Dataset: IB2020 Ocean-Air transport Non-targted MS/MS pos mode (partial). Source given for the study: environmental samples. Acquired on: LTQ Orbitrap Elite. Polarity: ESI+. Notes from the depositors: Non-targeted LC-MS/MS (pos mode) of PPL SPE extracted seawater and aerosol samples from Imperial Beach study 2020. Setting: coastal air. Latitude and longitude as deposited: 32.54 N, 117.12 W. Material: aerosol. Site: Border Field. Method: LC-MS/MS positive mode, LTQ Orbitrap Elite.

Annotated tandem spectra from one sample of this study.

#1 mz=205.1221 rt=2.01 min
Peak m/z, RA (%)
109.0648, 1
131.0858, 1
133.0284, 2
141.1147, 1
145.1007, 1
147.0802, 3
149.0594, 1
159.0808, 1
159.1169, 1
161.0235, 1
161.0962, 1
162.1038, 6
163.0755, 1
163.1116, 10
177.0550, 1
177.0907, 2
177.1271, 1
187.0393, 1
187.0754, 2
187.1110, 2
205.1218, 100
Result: The ion is C13H17O2+. Confidence 0.98.
Fragment ions: 109.0648: C7H9O+ (loss of C6H8O); 131.0858: C10H11+ (loss of C3H6O2); 133.0284: C8H5O2+ (loss of C5H12); 145.1007: C11H13+ (loss of C2H4O2); 147.0802: C10H11O+ (loss of C3H6O); 149.0594: C9H9O2+ (loss of C4H8); 159.0808: C11H11O+ (loss of C2H6O); 159.1169: C12H15+ (loss of CH2O2); 161.0962: C11H13O+ (loss of C2H4O); 162.1038: C11H14O+•; 163.0755: C10H11O2+ (loss of C3H6); 163.1116: C11H15O+ (loss of C2H2O); 177.0907: C11H13O2+ (loss of C2H4); 177.1271: C12H17O+ (loss of CO); 187.1110: C13H15O+ (loss of H2O); 205.1218: C13H17O2+ precursor

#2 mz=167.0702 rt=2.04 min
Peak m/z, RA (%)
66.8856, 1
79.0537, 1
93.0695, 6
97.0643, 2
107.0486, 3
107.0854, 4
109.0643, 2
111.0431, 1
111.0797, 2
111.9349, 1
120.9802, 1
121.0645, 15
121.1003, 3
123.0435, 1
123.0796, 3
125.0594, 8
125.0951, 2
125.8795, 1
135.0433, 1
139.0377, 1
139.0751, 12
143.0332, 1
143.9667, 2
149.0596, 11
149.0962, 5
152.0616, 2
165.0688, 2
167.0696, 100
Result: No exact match. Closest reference: 3,4-dihydroxyphenylglycol, OCC(O)c1ccc(O)c(O)c1 ([M+H-H2O]+ 153.0546), shifted by +14.0157 (+CH2). Ion formula C9H11O3+. The scaffold is a hypothesis.
Fragment ions: 79.0537: C6H7+ (loss of C3H4O3); 93.0695: C7H9+ (loss of C2H2O3); 97.0643: C6H9O+ (loss of C3H2O2); 107.0486: C7H7O+ (loss of C2H4O2); 109.0643: C7H9O+ (loss of C2H2O2); 111.0431: C6H7O2+ (loss of C3H4O); 111.0797: C7H11O+ (loss of C2O2); 121.0645: C8H9O+ (loss of CH2O2); 123.0435: C7H7O2+ (loss of C2H4O); 125.0594: C7H9O2+ (loss of C2H2O); 135.0433: C8H7O2+ (loss of CH4O); 139.0751: C8H11O2+ (loss of CO); 149.0596: C9H9O2+ (loss of H2O); 167.0696: C9H11O3+ precursor

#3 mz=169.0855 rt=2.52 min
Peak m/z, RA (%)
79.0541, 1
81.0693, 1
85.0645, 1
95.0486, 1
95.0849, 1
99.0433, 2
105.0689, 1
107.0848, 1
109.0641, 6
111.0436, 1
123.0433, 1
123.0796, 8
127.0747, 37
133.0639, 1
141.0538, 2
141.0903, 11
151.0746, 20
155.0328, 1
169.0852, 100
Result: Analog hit: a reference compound | O=C1CCc2ccc(O)cc2O1 | [M+H]+ | delta +4.0313 | +H4. Formula C9H12O3, [M+H]+. Treat the relationship as a lead only.
Fragment ions: 95.0486: C6H7O+ (loss of C3H6O2); 105.0689: C8H9+ (loss of CH2O2 + H2O); 107.0848: C8H11+ (loss of CH2O3); 123.0433: C7H7O2+ (loss of C2H6O); 123.0796: C8H11O+ (loss of CH2O2); 127.0747: C7H11O2+ (loss of C2H2O); 141.0903: C8H13O2+ (loss of CO); 151.0746: C9H11O2+ (loss of H2O); 169.0852: C9H13O3+ precursor

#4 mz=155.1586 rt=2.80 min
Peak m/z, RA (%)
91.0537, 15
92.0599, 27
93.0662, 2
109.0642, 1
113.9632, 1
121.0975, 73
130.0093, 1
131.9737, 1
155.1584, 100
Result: Not annotated.

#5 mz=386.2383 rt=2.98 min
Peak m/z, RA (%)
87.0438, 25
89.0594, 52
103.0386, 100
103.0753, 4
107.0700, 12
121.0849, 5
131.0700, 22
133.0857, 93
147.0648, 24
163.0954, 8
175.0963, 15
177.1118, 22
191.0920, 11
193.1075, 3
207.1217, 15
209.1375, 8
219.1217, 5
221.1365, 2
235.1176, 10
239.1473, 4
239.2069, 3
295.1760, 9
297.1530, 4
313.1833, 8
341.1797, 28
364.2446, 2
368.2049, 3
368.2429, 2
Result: Likely formula C16H32O9 ([M+NH4]+, ion C16H36NO9+). Confidence 0.96.
Chance of each structure for C16H32O9 [M+NH4]+: CCOC(=O)COCCOCCOCCOCCOCCOCCO, p=0.14; something else, p=0.86
Fragment ions: 87.0438: C4H7O2+; 89.0594: C4H9O2+; 103.0386: C4H7O3+; 107.0700: C4H11O3+; 121.0849: C5H13O3+; 131.0700: C6H11O3+; 133.0857: C6H13O3+; 147.0648: C6H11O4+; 163.0954: C7H15O4+; 175.0963: C8H15O4+; 177.1118: C8H17O4+; 207.1217: C9H19O5+; 209.1375: C9H21O5+; 297.1530: C12H25O8+ (loss of C4H11NO); 341.1797: C14H29O9+ (loss of C2H7N)

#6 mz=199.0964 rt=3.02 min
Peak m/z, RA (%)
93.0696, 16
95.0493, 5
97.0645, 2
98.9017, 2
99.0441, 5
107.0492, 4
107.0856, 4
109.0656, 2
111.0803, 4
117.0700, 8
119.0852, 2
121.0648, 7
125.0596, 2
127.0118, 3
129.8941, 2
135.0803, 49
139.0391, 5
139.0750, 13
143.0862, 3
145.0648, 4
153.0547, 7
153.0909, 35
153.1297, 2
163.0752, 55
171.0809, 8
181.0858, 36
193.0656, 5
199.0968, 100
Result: Likely formula C10H14O4 ([M+H]+, ion C10H15O4+). Confidence 0.84.
Fragment ions: 93.0696: C7H9+; 95.0493: C6H7O+; 97.0645: C6H9O+; 99.0441: C5H7O2+; 107.0492: C7H7O+ (loss of C3H8O3); 107.0856: C8H11+ (loss of C2H4O4); 111.0803: C7H11O+ (loss of C3H4O3); 117.0700: C9H9+ (loss of CH6O4); 119.0852: C9H11+ (loss of CH4O4); 121.0648: C8H9O+ (loss of C2H6O3); 125.0596: C7H9O2+ (loss of C3H6O2); 135.0803: C9H11O+ (loss of CH2O2 + H2O); 139.0391: C7H7O3+ (loss of C3H8O); 139.0750: C8H11O2+ (loss of C2H4O2); 145.0648: C10H9O+ (loss of 3 H2O); 153.0547: C8H9O3+ (loss of C2H6O); 153.0909: C9H13O2+ (loss of CH2O2); 163.0752: C10H11O2+ (loss of 2 H2O); 181.0858: C10H13O3+ (loss of H2O); 199.0968: C10H15O4+ precursor

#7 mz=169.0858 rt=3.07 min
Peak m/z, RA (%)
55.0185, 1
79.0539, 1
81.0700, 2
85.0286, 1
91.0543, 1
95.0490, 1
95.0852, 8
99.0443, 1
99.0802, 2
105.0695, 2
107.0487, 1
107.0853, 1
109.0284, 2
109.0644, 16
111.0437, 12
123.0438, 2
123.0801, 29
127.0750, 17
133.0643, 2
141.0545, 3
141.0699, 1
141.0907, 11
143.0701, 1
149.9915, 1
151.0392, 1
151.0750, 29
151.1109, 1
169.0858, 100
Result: Level 3: related to the [M+H-H2O]+ ion of 3,4-dihydroxyphenylglycol, OCC(O)c1ccc(O)c(O)c1, with +CH4 (+16.0313 Da). Ion formula C9H13O3+. The scaffold is a hypothesis.
Fragment ions: 79.0539: C6H7+ (loss of C3H6O3); 81.0700: C6H9+ (loss of C3H4O3); 95.0490: C6H7O+ (loss of C3H6O2); 95.0852: C7H11+ (loss of C2H2O3); 99.0802: C6H11O+ (loss of C3H2O2); 107.0487: C7H7O+ (loss of C2H6O2); 107.0853: C8H11+ (loss of CH2O3); 109.0284: C6H5O2+ (loss of C3H8O); 109.0644: C7H9O+ (loss of C2H4O2); 111.0437: C6H7O2+ (loss of C3H6O); 123.0438: C7H7O2+ (loss of C2H6O); 123.0801: C8H11O+ (loss of CH2O2); 127.0750: C7H11O2+ (loss of C2H2O); 141.0907: C8H13O2+ (loss of CO); 151.0750: C9H11O2+ (loss of H2O); 169.0858: C9H13O3+ precursor

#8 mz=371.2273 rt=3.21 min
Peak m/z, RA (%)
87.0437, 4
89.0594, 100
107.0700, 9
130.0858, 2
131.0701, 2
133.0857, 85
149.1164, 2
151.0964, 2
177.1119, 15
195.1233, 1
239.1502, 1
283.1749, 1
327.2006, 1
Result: The ion is C16H35O9+. Class: Organooxygen compounds. Confidence 0.99.
Fragment ions: 87.0437: C4H7O2+; 89.0594: C4H9O2+; 107.0700: C4H11O3+; 133.0857: C6H13O3+; 177.1119: C8H17O4+

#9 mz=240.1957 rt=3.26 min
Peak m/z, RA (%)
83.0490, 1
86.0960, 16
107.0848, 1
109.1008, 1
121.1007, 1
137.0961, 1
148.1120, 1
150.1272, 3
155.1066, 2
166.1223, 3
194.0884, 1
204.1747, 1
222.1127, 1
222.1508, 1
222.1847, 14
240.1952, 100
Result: Likely formula C14H25NO2 ([M+H]+, ion C14H26NO2+). Confidence 0.85.
Fragment ions: 86.0960: C5H12N+; 107.0848: C8H11+; 137.0961: C9H13O+; 150.1272: C10H16N+ (loss of C4H10O2); 155.1066: C9H15O2+ (loss of C5H11N); 166.1223: C10H16NO+ (loss of C4H10O); 222.1847: C14H24NO+ (loss of H2O); 240.1952: C14H26NO2+ precursor

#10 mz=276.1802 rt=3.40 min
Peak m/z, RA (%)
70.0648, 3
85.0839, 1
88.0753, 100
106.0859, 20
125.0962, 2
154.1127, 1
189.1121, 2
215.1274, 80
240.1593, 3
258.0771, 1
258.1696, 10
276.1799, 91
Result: Likely formula C13H25NO5 ([M+H]+, ion C13H26NO5+). Confidence 1.00.
Chance of each structure for C13H25NO5 [M+H]+: O=C(O)CCCCCCCC(=O)OCCNCCO (in silico), p=0.20; something else, p=0.80
Fragment ions: 88.0753: C4H10NO+; 106.0859: C4H12NO2+; 215.1274: C11H19O4+ (loss of C2H7NO); 258.1696: C13H24NO4+ (loss of H2O); 276.1799: C13H26NO5+ precursor

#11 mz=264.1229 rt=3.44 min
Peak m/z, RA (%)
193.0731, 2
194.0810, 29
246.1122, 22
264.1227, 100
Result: Likely formula C14H17NO4 ([M+H]+, ion C14H18NO4+). Confidence 0.91.
Chance of each structure for C14H17NO4 [M+H]+: N-(7-acetyl-2,3-dihydro-1,4-benzodioxin-6-yl)butanamide, CCCC(=O)Nc1cc2c(cc1C(C)=O)OCCO2, p=0.11; something else, p=0.89
Fragment ions: 194.0810: C10H12NO3+ (loss of C4H6O); 246.1122: C14H16NO3+ (loss of H2O); 264.1227: C14H18NO4+ precursor

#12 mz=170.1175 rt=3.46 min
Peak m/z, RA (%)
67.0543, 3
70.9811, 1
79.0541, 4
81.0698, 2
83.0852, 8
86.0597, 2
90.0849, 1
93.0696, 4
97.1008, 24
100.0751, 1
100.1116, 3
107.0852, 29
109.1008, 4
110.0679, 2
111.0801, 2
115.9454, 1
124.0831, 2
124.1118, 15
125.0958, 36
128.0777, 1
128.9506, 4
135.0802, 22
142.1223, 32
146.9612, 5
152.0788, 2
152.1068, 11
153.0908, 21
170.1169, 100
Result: The ion is C9H16NO2+. Confidence 1.00.
Fragment ions: 67.0543: C5H7+; 79.0541: C6H7+ (loss of C3H9NO2); 81.0698: C6H9+ (loss of C3H7NO2); 83.0852: C6H11+ (loss of C3H5NO2); 86.0597: C4H8NO+ (loss of C5H8O); 93.0696: C7H9+ (loss of C2H7NO2); 97.1008: C7H13+ (loss of C2H3NO2); 100.1116: C6H14N+ (loss of C3H2O2); 107.0852: C8H11+ (loss of CH5NO2); 109.1008: C8H13+ (loss of CH3NO2); 111.0801: C7H11O+ (loss of C2H5NO); 124.1118: C8H14N+ (loss of CH2O2); 125.0958: C8H13O+ (loss of CH3NO); 135.0802: C9H11O+ (loss of H2O + NH3); 142.1223: C8H16NO+ (loss of CO); 152.1068: C9H14NO+ (loss of H2O); 153.0908: C9H13O2+ (loss of NH3); 170.1169: C9H16NO2+ precursor
